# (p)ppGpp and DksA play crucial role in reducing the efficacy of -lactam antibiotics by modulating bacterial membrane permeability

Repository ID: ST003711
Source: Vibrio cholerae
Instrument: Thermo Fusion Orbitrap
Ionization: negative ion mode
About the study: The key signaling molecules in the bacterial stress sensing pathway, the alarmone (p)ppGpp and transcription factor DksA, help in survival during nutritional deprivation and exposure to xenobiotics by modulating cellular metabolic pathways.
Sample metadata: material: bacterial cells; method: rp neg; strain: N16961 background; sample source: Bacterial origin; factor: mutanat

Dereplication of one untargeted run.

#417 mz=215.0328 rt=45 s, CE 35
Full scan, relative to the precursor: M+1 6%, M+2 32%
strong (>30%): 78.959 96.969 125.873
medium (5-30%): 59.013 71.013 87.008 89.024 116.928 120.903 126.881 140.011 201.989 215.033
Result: Ion C5H12O7P-, likely [M-H]- of C5H13O7P; structure open.
Annotated peaks: m/z 215.033 precursor; m/z 96.969 H2O4P-; m/z 89.024 C3H5O3-; m/z 87.008 C3H3O3-; m/z 78.959 O3P-; m/z 71.013 C3H3O2-; m/z 59.013 C2H3O2-
Structure candidates for C5H13O7P [M-H]-, most likely first: 2-C-Methylerythritol 4-phosphate, CC(O)(CO)C(O)COP(=O)(O)O: 0.30; 1-hydroxy-pentane-3,4-diol-5-phosphate, O=P(O)(O)OCC(O)C(O)CCO: 0.08; [2-hydroxy-3-(2-hydroxyethoxy)propyl] dihydrogen phosphate, O=P(O)(O)OCC(O)COCCO: 0.07; 2,3-dihydroxypropyl 2-hydroxyethyl hydrogen phosphate, O=P(O)(OCCO)OCC(O)CO: 0.05; none of these: 0.50

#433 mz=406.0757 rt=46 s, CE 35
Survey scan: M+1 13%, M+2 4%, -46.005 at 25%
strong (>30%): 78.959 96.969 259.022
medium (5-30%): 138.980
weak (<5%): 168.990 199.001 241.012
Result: Composition C11H21NO13P-; not identified further.
Annotated peaks: m/z 259.022 C6H12O9P-; m/z 241.012 C6H10O8P-; m/z 199.001 C4H8O7P-; m/z 138.980 C2H4O5P-; m/z 96.969 H2O4P-; m/z 78.959 O3P-

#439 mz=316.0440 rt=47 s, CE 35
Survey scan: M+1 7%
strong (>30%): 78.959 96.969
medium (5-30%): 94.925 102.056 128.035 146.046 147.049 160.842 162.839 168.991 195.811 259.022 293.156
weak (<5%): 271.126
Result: Ion C8H15NO10P-, likely [M-H]- of C8H16NO10P; structure open.
Annotated peaks: m/z 259.022 C6H12O9P- (C2H3NO lost); m/z 168.991 C3H6O6P-; m/z 146.046 C5H8NO4-; m/z 128.035 C5H6NO3-; m/z 102.056 C4H8NO2-; m/z 96.969 H2O4P-; m/z 78.959 O3P-

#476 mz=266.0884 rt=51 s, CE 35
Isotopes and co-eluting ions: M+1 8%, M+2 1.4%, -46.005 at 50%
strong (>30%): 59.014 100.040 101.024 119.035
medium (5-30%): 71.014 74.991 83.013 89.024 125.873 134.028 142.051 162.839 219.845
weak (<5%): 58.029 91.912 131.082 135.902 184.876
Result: Composition C9H16NO8-; not identified further. Likely class: Organooxygen compounds.
Annotated peaks: m/z 142.051 C6H8NO3-; m/z 119.035 C4H7O4-; m/z 101.024 C4H5O3-; m/z 100.040 C4H6NO2-; m/z 89.024 C3H5O3-; m/z 83.013 C4H3O2-; m/z 71.014 C3H3O2-; m/z 59.014 C2H3O2-; m/z 58.029 C2H4NO-

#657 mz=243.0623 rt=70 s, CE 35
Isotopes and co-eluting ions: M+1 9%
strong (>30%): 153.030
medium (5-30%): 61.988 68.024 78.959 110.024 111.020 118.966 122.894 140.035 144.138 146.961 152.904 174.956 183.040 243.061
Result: Composition C9H11N2O6-; not identified further.
Annotated peaks: m/z 243.061 precursor; m/z 183.040 C7H7N2O4- (C2H4O2 lost); m/z 153.030 C6H5N2O3- (C3H6O3 lost); m/z 140.035 C6H6NO3-; m/z 111.020 C4H3N2O2-; m/z 110.024 C5H4NO2-

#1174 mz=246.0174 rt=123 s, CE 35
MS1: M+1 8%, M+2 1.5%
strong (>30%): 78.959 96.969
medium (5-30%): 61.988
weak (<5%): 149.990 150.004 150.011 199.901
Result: Composition C8H9NO6P-; not identified further.
Annotated peaks: m/z 96.969 H2O4P-; m/z 78.959 O3P-

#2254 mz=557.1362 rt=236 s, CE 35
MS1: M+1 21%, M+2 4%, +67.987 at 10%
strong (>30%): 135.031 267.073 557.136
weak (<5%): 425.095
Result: Composition C20H22N8NaO10-; not identified further. Another ion of the same compound would help confirm this.
Annotated peaks: m/z 557.136 precursor; m/z 267.073 C10H11N4O5-; m/z 135.031 C5H3N4O-

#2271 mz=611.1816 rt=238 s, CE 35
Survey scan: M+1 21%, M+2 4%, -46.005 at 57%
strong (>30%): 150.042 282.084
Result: Composition C21H27N10O12-; not identified further. Another ion of the same compound would help confirm this.
Annotated peaks: m/z 282.084 C10H12N5O5-; m/z 150.042 C5H4N5O-

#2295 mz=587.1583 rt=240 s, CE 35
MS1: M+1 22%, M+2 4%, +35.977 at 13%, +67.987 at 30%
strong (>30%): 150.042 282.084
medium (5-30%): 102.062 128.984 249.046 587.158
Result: Composition C20H24N10NaO10-; not identified further. Another ion of the same compound would help confirm this.
Annotated peaks: m/z 587.158 precursor; m/z 150.042 C5H4N5O-

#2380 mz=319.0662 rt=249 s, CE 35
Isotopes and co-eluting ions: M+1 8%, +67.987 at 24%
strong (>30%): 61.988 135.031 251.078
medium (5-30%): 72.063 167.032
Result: Composition C11H12N4NaO6-; not identified further. Another ion of the same compound would help confirm this.
Annotated peaks: m/z 251.078 C10H11N4O4- (CHNaO2 lost); m/z 167.032 C6H8NaO4-; m/z 135.031 C5H3N4O-

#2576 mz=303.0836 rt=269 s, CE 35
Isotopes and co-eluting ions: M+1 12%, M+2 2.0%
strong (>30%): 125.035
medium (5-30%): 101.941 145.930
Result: Composition C11H15N2O8-; not identified further.
Annotated peaks: m/z 125.035 C5H5N2O2-

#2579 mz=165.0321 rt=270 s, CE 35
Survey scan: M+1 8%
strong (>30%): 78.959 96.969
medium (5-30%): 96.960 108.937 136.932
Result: Ion C5H10O4P-, likely [M-H]- of C5H11O4P; structure open. Likely class: Organic phosphoric acids and derivatives.
Annotated peaks: m/z 96.969 H2O4P- (C5H8 lost); m/z 78.959 O3P- (C5H10O lost)
Structure candidates for C5H11O4P [M-H]-, most likely first: dimethylallyl phosphate, CC(C)=CCOP(=O)(O)O: 0.13; none of these: 0.87

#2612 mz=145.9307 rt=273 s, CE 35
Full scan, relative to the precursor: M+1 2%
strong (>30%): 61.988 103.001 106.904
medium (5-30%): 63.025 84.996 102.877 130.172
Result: No annotation.

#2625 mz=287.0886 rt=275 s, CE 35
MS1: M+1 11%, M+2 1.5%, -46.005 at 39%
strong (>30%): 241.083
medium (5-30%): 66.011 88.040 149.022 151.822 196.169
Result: Composition C11H15N2O7-; not identified further.
Annotated peaks: m/z 241.083 C10H13N2O5- (CH2O2 lost); m/z 88.040 C3H6NO2-; m/z 66.011 C4H2O-•

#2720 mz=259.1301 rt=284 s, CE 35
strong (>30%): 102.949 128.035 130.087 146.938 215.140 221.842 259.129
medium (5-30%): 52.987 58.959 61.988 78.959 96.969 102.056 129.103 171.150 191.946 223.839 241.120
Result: Composition C11H19N2O5-; not identified further.
Annotated peaks: m/z 259.129 precursor; m/z 241.120 C11H17N2O4- (H2O lost); m/z 215.140 C10H19N2O3- (CO2 lost); m/z 171.150 C9H19N2O- (C2O4 lost); m/z 130.087 C6H12NO2-; m/z 129.103 C6H13N2O-; m/z 128.035 C5H6NO3-; m/z 102.056 C4H8NO2-

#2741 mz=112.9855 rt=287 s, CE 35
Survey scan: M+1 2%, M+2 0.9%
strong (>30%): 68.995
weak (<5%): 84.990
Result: Ion C2F3O2-, likely [M-H]- of C2HF3O2; structure open.
Annotated peaks: m/z 68.995 CF3- (CO2 lost)
Structure candidates for C2HF3O2 [M-H]-, most likely first: Trifluoroacetic acid, O=C(O)C(F)(F)F: 0.56; none of these: 0.44

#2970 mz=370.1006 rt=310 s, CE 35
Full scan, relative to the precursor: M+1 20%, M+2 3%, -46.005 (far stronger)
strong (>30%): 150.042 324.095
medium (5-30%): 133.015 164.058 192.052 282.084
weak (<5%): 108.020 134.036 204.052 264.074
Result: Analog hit: 2'-Deoxyguanosine | N=c1nc(O)c2ncn(C3CC(O)C(CO)O3)c2[nH]1 | [M+HCOO]- | delta +58.0055 | +C2H2O2. 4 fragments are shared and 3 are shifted. So [M+HCOO]- of C12H15N5O6. Treat the relationship as a lead only.
Annotated peaks: m/z 324.095 C12H14N5O6- (CH2O2 lost); m/z 150.042 C5H4N5O-; m/z 108.020 C4H2N3O-

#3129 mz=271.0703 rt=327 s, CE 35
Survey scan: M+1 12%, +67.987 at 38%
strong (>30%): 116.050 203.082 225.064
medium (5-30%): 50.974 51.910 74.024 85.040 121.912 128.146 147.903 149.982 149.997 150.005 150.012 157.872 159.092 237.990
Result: Composition C12H12N2NaO4-; not identified further. Another ion of the same compound would help confirm this.
Annotated peaks: m/z 225.064 C11H10N2NaO2- (CH2O2 lost); m/z 203.082 C11H11N2O2- (CHNaO2 lost); m/z 159.092 C10H11N2-; m/z 150.005 C4H3N2NaO3-•; m/z 116.050 C8H6N-; m/z 85.040 C3H5N2O-; m/z 74.024 C2H4NO2-

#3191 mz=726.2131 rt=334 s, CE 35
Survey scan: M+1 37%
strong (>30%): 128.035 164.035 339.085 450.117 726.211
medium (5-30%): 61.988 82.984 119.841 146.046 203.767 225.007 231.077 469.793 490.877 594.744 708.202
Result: Composition C30H32N9O13-; not identified further.
Annotated peaks: m/z 726.211 precursor; m/z 708.202 C30H30N9O12- (H2O lost); m/z 231.077 C12H11N2O3-; m/z 164.035 C8H6NO3-; m/z 146.046 C5H8NO4-; m/z 128.035 C5H6NO3-

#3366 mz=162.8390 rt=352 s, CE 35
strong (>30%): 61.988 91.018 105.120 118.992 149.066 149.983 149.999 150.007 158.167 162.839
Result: Unassigned.

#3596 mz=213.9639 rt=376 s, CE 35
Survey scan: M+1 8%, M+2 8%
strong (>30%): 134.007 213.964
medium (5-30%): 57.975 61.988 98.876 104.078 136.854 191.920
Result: Composition C7H4NO3S2-; not identified further.
Annotated peaks: m/z 213.964 precursor; m/z 134.007 C7H4NS- (SO3 lost); m/z 57.975 CNS-

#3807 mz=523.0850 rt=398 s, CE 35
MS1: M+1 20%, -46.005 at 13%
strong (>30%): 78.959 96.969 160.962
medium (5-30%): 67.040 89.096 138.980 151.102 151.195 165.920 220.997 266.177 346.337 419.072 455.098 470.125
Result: Composition C18H21N4NaO11P-; not identified further. Likely class: Pteridines and derivatives. Another ion of the same compound would help confirm this.
Annotated peaks: m/z 455.098 C17H20N4O9P- (CHNaO2 lost); m/z 160.962 C2H3NaO5P-; m/z 138.980 C2H4O5P-; m/z 96.969 H2O4P-; m/z 89.096 C5H13O-; m/z 78.959 O3P-

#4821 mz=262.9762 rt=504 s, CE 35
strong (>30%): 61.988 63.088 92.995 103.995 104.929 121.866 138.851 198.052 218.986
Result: No confident match or formula.

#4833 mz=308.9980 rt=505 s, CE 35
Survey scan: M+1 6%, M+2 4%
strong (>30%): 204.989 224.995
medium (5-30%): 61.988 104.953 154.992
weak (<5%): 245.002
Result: Ion C7H5F7NaO4-, likely [M-H+HCOONa]- of C6H5F7O2; structure open. Another ion of the same compound would help confirm this.
Annotated peaks: m/z 245.002 C6H4F6NaO2- (CHFO2 lost); m/z 224.995 C6H3F5NaO2- (CH2F2O2 lost)

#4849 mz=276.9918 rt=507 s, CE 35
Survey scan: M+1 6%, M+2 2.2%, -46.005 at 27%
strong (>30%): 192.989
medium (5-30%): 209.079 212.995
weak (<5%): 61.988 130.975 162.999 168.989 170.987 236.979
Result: Composition C6H4F6NaO4-; not identified further. Another ion of the same compound would help confirm this.
Annotated peaks: m/z 212.995 C5H3F5NaO2- (CHFO2 lost); m/z 192.989 C5H2F4NaO2- (CH2F2O2 lost); m/z 170.987 C5F5O-; m/z 168.989 C3H2F4NaO2-

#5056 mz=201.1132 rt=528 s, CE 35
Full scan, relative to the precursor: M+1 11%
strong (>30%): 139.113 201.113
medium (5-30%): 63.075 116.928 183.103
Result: Ion C10H17O4-, likely [M-H]- of C10H18O4; structure open.
Annotated peaks: m/z 201.113 precursor; m/z 183.103 C10H15O3- (H2O lost); m/z 139.113 C9H15O- (CH2O3 lost)

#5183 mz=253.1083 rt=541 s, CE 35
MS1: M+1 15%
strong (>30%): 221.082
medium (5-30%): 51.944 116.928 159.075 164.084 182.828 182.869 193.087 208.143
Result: Composition C13H17O5-; not identified further.
Annotated peaks: m/z 221.082 C12H13O4- (CH4O lost); m/z 193.087 C11H13O3- (C2H4O2 lost); m/z 164.084 C10H12O2-•

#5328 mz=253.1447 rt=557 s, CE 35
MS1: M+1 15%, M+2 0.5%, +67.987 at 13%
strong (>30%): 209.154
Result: Ion C14H21O4-, likely [M-H]- of C14H22O4; structure open.
Annotated peaks: m/z 209.154 C13H21O2- (CO2 lost)
Structure candidates for C14H22O4 [M-H]-, most likely first: C=C1C(=O)OC(CCCCCCCC)C1C(=O)O: 0.15; none of these: 0.85

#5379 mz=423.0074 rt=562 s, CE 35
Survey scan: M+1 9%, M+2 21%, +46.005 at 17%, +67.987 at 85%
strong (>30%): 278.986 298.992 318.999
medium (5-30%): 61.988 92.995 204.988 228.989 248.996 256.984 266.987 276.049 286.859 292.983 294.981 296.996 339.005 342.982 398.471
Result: No annotation.
